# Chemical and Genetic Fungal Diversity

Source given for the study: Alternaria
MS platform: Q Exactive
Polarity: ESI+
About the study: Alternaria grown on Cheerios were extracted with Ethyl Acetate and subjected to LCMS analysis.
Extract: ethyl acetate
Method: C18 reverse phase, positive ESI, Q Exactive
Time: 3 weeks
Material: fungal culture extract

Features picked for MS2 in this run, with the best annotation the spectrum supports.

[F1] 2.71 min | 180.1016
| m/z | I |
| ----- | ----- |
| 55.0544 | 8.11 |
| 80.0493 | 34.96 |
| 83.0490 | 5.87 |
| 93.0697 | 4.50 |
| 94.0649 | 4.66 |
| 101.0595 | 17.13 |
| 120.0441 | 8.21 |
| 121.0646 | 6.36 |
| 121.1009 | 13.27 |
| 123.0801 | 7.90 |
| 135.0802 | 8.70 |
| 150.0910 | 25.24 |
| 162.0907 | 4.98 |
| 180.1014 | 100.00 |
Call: Composition C10H14NO2+; not identified further.
Assigned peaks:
180.1014: C10H14NO2+ (precursor)
162.0907: C10H12NO+ loss of H2O
150.0910: C9H12NO+ loss of CH2O
135.0802: C9H11O+ loss of CH3NO
123.0801: C8H11O+ loss of C2H3NO
121.1009: C9H13+ loss of CHNO2
121.0646: C8H9O+ loss of C2H5NO
120.0441: C7H6NO+ loss of C3H8O
101.0595: C5H9O2+ loss of C5H5N
94.0649: C6H8N+ loss of C4H6O2
93.0697: C7H9+ loss of C3H5NO2
83.0490: C5H7O+ loss of C5H7NO
80.0493: C5H6N+
55.0544: C4H7+

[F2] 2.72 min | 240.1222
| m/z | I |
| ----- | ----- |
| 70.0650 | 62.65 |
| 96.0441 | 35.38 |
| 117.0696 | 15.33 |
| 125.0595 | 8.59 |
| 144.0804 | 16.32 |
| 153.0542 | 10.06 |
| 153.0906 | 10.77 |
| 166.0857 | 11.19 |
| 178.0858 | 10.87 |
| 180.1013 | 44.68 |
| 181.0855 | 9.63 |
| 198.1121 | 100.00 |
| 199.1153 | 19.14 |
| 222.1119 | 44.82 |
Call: Composition C12H18NO4+; not identified further.
Assigned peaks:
222.1119: C12H16NO3+ loss of H2O
198.1121: C10H16NO3+ loss of C2H2O
181.0855: C10H13O3+ loss of C2H5NO
180.1013: C10H14NO2+ loss of C2H4O2
178.0858: C10H12NO2+ loss of C2H6O2
166.0857: C9H12NO2+ loss of C3H6O2
153.0906: C9H13O2+ loss of C3H5NO2
153.0542: C8H9O3+ loss of C4H9NO
144.0804: C10H10N+ loss of C2H8O4
125.0595: C7H9O2+
117.0696: C9H9+
96.0441: C5H6NO+
70.0650: C4H8N+

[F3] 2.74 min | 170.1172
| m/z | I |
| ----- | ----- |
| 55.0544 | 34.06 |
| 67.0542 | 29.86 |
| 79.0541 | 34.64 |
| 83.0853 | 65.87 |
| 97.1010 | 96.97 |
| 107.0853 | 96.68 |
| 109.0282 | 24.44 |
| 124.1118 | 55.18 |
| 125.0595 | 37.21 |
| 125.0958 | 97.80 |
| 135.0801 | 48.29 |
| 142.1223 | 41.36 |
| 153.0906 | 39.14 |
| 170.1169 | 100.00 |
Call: Composition C9H16NO2+; not identified further.
Assigned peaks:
170.1169: C9H16NO2+ (precursor)
153.0906: C9H13O2+ loss of NH3
142.1223: C8H16NO+ loss of CO
135.0801: C9H11O+ loss of H2O + NH3
125.0958: C8H13O+ loss of CH3NO
125.0595: C7H9O2+ loss of C2H7N
124.1118: C8H14N+ loss of CH2O2
107.0853: C8H11+ loss of CH5NO2
97.1010: C7H13+ loss of C2H3NO2
83.0853: C6H11+ loss of C3H5NO2
79.0541: C6H7+ loss of C3H9NO2
67.0542: C5H7+
55.0544: C4H7+

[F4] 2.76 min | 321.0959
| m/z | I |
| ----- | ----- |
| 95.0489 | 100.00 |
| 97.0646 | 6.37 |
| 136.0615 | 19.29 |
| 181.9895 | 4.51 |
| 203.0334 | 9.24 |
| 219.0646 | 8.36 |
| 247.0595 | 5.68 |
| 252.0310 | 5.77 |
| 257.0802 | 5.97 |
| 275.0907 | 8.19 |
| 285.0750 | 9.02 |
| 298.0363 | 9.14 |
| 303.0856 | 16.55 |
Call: Likely formula C16H16O7 ([M+H]+, ion C16H17O7+).
Assigned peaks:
303.0856: C16H15O6+ loss of H2O
285.0750: C16H13O5+ loss of 2 H2O
275.0907: C15H15O5+ loss of CH2O2
257.0802: C15H13O4+ loss of CH2O2 + H2O
247.0595: C13H11O5+ loss of C3H6O2
219.0646: C12H11O4+
203.0334: C11H7O4+
97.0646: C6H9O+
95.0489: C6H7O+

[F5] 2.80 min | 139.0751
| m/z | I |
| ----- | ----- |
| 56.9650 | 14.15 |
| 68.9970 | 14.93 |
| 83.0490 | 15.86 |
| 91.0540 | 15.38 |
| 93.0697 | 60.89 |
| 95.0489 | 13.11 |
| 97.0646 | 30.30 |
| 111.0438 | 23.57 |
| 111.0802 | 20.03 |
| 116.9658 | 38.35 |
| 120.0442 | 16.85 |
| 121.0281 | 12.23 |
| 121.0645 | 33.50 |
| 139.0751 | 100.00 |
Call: Composition C8H11O2+; not identified further.
Assigned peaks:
139.0751: C8H11O2+ (precursor)
121.0645: C8H9O+ loss of H2O
111.0802: C7H11O+ loss of CO
111.0438: C6H7O2+ loss of C2H4
97.0646: C6H9O+ loss of C2H2O
95.0489: C6H7O+ loss of C2H4O
93.0697: C7H9+ loss of CH2O2
91.0540: C7H7+ loss of CH4O2
83.0490: C5H7O+ loss of C3H4O
68.9970: C3HO2+ loss of C5H10

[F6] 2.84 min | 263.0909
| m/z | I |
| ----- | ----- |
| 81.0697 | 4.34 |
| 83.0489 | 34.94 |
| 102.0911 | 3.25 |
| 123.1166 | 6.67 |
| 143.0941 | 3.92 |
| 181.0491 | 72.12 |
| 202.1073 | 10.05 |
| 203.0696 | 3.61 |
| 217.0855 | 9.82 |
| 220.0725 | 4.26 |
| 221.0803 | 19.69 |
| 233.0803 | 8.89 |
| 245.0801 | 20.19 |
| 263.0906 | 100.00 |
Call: Composition C14H15O5+; not identified further.
Assigned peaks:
263.0906: C14H15O5+ (precursor)
245.0801: C14H13O4+ loss of H2O
233.0803: C13H13O4+ loss of CH2O
221.0803: C12H13O4+ loss of C2H2O
217.0855: C13H13O3+ loss of CH2O2
203.0696: C12H11O3+ loss of C2H4O2
181.0491: C9H9O4+ loss of C5H6O
83.0489: C5H7O+
81.0697: C6H9+

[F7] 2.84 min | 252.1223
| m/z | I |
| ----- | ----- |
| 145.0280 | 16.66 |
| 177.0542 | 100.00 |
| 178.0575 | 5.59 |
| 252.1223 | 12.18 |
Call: Composition C13H18NO4+; not identified further. Likely class: Cinnamic acids and derivatives.
Assigned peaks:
252.1223: C13H18NO4+ (precursor)
177.0542: C10H9O3+ loss of C3H9NO

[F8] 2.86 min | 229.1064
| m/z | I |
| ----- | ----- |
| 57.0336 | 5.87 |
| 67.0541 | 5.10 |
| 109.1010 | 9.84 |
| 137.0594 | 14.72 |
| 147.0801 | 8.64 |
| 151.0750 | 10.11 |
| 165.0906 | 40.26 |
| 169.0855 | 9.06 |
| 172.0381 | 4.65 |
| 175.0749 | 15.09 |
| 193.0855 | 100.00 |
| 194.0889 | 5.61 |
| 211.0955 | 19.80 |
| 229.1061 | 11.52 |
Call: Likely formula C11H16O5 ([M+H]+, ion C11H17O5+).
Assigned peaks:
229.1061: C11H17O5+ (precursor)
211.0955: C11H15O4+ loss of H2O
193.0855: C11H13O3+ loss of 2 H2O
175.0749: C11H11O2+ loss of 3 H2O
169.0855: C9H13O3+ loss of C2H4O2
165.0906: C10H13O2+ loss of CH2O2 + H2O
151.0750: C9H11O2+ loss of C2H6O3
147.0801: C10H11O+ loss of CH6O4
137.0594: C8H9O2+ loss of C3H8O3
109.1010: C8H13+
67.0541: C5H7+
57.0336: C3H5O+

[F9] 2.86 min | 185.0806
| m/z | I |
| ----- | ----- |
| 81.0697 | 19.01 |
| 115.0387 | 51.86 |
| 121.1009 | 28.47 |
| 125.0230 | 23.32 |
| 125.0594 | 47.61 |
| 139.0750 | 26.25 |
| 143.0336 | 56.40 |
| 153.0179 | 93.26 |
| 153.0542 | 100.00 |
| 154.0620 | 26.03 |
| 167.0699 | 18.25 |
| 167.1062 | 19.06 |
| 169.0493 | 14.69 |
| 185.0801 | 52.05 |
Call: Likely formula C9H12O4 ([M+H]+, ion C9H13O4+).
Chance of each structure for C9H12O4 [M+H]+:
3,4,5-Trimethoxyphenol, COc1cc(O)cc(OC)c1OC (16%)
ubiquinol-0, COc1c(O)cc(C)c(O)c1OC (5%)
2,4,5-trimethoxyphenol, COc1cc(OC)c(OC)cc1O (4%)
COc1cc(O)c(C)c(O)c1OC (in silico) (3%)
not listed (72%)
Assigned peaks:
185.0801: C9H13O4+ (precursor)
169.0493: C8H9O4+ loss of CH4
167.0699: C9H11O3+ loss of H2O
154.0620: C8H10O3+•
153.0542: C8H9O3+ loss of CH4O
143.0336: C6H7O4+ loss of C3H6
139.0750: C8H11O2+ loss of CH2O2
125.0594: C7H9O2+ loss of C2H4O2
125.0230: C6H5O3+ loss of C3H8O
115.0387: C5H7O3+ loss of C4H6O
81.0697: C6H9+

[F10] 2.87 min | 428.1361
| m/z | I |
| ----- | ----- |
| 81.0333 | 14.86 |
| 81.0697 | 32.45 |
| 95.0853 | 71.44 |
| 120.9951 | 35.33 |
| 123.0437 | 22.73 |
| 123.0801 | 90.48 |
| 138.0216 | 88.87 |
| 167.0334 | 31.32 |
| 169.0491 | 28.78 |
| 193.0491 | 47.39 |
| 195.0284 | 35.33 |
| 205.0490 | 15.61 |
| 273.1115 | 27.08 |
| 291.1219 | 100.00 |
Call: Likely formula C19H25NO8S ([M+H]+, ion C19H26NO8S+). Likely class: Macrolides and analogues.
Assigned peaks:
291.1219: C16H19O5+
273.1115: C16H17O4+
205.0490: C11H9O4+
195.0284: C9H7O5+
193.0491: C10H9O4+
169.0491: C8H9O4+
167.0334: C8H7O4+
138.0216: C3H8NO3S+
123.0801: C8H11O+
123.0437: C7H7O2+
120.9951: C3H5O3S+
95.0853: C7H11+
81.0697: C6H9+
81.0333: C5H5O+

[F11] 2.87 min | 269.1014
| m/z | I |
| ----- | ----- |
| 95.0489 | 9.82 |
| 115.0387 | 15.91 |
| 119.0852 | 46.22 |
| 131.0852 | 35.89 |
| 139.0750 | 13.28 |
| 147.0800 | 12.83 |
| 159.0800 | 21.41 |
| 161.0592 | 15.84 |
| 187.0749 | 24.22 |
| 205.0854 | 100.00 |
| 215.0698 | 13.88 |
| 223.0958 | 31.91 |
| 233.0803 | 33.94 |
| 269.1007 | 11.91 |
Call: Likely formula C13H16O6 ([M+H]+, ion C13H17O6+).
Assigned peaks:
269.1007: C13H17O6+ (precursor)
233.0803: C13H13O4+ loss of 2 H2O
223.0958: C12H15O4+ loss of CH2O2
215.0698: C13H11O3+ loss of 3 H2O
205.0854: C12H13O3+ loss of CH2O2 + H2O
187.0749: C12H11O2+ loss of CH6O4
161.0592: C10H9O2+
159.0800: C11H11O+
147.0800: C10H11O+
139.0750: C8H11O2+
131.0852: C10H11+
119.0852: C9H11+
115.0387: C5H7O3+
95.0489: C6H7O+

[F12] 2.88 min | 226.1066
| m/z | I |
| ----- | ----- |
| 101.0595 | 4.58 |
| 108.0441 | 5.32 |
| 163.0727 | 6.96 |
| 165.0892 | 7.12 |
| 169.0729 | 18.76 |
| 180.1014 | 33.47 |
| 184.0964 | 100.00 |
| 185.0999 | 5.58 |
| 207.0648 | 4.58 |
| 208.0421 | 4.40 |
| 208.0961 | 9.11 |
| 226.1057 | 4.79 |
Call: Likely formula C11H15NO4 ([M+H]+, ion C11H16NO4+).
Assigned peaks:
226.1057: C11H16NO4+ (precursor)
208.0961: C11H14NO3+ loss of H2O
184.0964: C9H14NO3+ loss of C2H2O
180.1014: C10H14NO2+ loss of CH2O2
169.0729: C8H11NO3+•
108.0441: C6H6NO+
101.0595: C5H9O2+

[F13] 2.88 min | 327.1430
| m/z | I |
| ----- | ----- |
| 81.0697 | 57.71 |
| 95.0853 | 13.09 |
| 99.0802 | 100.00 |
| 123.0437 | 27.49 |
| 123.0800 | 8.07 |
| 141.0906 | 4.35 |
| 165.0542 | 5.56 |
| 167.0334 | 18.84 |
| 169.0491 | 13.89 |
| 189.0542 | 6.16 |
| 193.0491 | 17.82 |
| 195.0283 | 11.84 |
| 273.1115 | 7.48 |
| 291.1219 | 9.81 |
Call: Likely formula C16H22O7 ([M+H]+, ion C16H23O7+).
Chance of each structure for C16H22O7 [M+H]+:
CC(O)CCCC(O)CC(=O)c1c(O)cc(O)cc1CC(=O)O (in silico) (11%)
not listed (89%)
Assigned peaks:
291.1219: C16H19O5+ loss of 2 H2O
273.1115: C16H17O4+ loss of 3 H2O
195.0283: C9H7O5+
193.0491: C10H9O4+
169.0491: C8H9O4+
167.0334: C8H7O4+
165.0542: C9H9O3+
141.0906: C8H13O2+
123.0800: C8H11O+
123.0437: C7H7O2+
99.0802: C6H11O+
95.0853: C7H11+
81.0697: C6H9+

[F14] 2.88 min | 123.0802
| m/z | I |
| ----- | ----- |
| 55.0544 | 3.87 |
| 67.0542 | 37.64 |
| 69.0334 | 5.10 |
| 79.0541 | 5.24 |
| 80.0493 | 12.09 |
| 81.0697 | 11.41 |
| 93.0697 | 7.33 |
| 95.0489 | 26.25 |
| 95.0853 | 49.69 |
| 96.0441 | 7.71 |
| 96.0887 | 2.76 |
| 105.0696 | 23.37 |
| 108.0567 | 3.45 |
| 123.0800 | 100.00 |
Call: Composition C8H11O+; not identified further.
Assigned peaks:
123.0800: C8H11O+ (precursor)
105.0696: C8H9+ loss of H2O
95.0853: C7H11+ loss of CO
95.0489: C6H7O+ loss of C2H4
93.0697: C7H9+ loss of CH2O
81.0697: C6H9+ loss of C2H2O
79.0541: C6H7+ loss of C2H4O
69.0334: C4H5O+ loss of C4H6
67.0542: C5H7+ loss of C3H4O
55.0544: C4H7+ loss of C4H4O

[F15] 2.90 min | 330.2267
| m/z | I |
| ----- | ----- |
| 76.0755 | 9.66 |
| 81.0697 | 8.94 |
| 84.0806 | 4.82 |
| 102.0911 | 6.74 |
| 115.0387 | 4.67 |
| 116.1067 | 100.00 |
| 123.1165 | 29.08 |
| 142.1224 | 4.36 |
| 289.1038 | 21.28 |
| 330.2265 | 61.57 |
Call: Likely formula C17H31NO5 ([M+H]+, ion C17H32NO5+). Likely class: Fatty Acyls.
Chance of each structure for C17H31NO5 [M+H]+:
COCCN1C(C)(C)CC(OC(=O)CCCC(=O)O)CC1(C)C (in silico) (9%)
COCCN1C(C)(C)CC(OC(=O)CCC(=O)OC)CC1(C)C (in silico) (6%)
not listed (85%)
Assigned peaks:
330.2265: C17H32NO5+ (precursor)
142.1224: C8H16NO+
123.1165: C9H15+
116.1067: C6H14NO+
115.0387: C5H7O3+
102.0911: C5H12NO+
84.0806: C5H10N+
81.0697: C6H9+
76.0755: C3H10NO+

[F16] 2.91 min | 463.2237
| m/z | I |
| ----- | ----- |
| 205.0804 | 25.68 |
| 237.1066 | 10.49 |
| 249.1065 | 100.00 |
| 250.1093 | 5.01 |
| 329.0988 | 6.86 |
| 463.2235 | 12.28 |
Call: No annotation.

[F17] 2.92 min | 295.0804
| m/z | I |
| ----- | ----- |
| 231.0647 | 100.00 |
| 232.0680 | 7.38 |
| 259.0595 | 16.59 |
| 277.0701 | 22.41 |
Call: Best ion formula, uncertain: C14H15O7+.
Assigned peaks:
277.0701: C14H13O6+ loss of H2O
259.0595: C14H11O5+ loss of 2 H2O
231.0647: C13H11O4+ loss of CH2O2 + H2O

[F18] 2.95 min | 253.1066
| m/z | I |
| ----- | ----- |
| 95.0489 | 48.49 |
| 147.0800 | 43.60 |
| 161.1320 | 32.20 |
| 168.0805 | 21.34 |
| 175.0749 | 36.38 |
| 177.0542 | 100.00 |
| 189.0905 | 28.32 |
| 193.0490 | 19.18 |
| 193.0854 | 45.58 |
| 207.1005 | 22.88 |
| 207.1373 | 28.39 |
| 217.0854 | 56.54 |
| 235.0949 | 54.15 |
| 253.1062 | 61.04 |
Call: Likely formula C13H16O5 ([M+H]+, ion C13H17O5+).
Assigned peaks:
253.1062: C13H17O5+ (precursor)
235.0949: C13H15O4+ loss of H2O
217.0854: C13H13O3+ loss of 2 H2O
207.1005: C12H15O3+ loss of CH2O2
193.0854: C11H13O3+ loss of C2H4O2
193.0490: C10H9O4+ loss of C3H8O
189.0905: C12H13O2+ loss of CH2O2 + H2O
177.0542: C10H9O3+ loss of C3H8O2
175.0749: C11H11O2+ loss of C2H6O3
147.0800: C10H11O+
95.0489: C6H7O+

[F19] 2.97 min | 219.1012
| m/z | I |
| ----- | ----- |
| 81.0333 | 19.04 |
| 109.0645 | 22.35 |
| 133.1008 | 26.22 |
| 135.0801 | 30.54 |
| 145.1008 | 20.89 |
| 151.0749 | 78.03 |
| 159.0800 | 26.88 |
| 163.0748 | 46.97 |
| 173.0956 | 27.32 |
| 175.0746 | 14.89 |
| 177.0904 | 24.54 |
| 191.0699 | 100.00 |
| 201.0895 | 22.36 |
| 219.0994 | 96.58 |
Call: Not annotated.

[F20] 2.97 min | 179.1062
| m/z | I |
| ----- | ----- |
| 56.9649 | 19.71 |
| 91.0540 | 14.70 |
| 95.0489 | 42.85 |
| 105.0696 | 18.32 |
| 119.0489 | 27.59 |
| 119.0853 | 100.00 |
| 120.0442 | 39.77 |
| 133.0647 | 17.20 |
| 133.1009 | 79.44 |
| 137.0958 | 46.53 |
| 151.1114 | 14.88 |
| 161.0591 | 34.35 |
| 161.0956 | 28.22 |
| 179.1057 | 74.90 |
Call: Composition C11H15O2+; not identified further.
Assigned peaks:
179.1057: C11H15O2+ (precursor)
161.0956: C11H13O+ loss of H2O
151.1114: C10H15O+ loss of CO
137.0958: C9H13O+ loss of C2H2O
133.1009: C10H13+ loss of CH2O2
133.0647: C9H9O+ loss of C2H6O
119.0853: C9H11+ loss of C2H4O2
119.0489: C8H7O+ loss of C3H8O
105.0696: C8H9+ loss of C3H6O2
95.0489: C6H7O+ loss of C5H8O
91.0540: C7H7+ loss of C4H8O2
